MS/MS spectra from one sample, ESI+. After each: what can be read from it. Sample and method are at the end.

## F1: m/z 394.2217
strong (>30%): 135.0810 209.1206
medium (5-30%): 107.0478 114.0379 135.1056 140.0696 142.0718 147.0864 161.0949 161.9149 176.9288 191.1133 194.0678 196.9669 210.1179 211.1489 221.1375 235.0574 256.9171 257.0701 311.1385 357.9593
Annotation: Ion formula C21H32NO6+; adduct and structure open. Likely class: Benzene and substituted derivatives. Retention time: 277 s.
Peak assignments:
  135.0810 = C9H11O+
  161.0949 = C11H13O+
  209.1206 = C15H15N+•
  211.1489 = C16H19+ (loss of C5H13NO6)

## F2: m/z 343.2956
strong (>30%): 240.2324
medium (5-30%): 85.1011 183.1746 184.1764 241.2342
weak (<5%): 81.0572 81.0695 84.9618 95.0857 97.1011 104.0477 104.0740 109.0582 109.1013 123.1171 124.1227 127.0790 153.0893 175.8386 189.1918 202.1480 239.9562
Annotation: Ion formula C19H39N2O3+; adduct and structure open. Likely class: Carboxylic acids and derivatives. Retention time: 328 s.
Peak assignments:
  85.1011 = C6H13+
  95.0857 = C7H11+
  109.1013 = C8H13+
  183.1746 = C12H23O+ (loss of C7H16N2O2)
  240.2324 = C15H30NO+ (loss of C4H9NO2)

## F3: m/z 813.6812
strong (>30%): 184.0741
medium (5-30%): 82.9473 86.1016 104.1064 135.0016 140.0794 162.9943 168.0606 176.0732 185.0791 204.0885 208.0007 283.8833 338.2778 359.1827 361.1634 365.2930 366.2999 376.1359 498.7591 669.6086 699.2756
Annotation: Fragments are those of a sphingomyelin. Mass fits SM 42:2;O2, C47H93N2O6P, as [M+H]+. Retention time: 461 s.
Peak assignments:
  104.1064 = C5H14NO+
  184.0741 = C5H15NO4P+
  208.0007 = C5H7NO6P+
  366.2999 = C22H40NO3+

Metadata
Sample origin: Homo sapiens
Instrument: maXis
Preparation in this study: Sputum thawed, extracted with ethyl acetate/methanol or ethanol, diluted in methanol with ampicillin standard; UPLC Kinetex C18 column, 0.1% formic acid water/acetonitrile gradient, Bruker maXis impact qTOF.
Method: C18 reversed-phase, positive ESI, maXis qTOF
Material: mouth rinse
Data set: Cross Sectional CF Sputum Samples
Tags: cystic fibrosis, sputum
Repository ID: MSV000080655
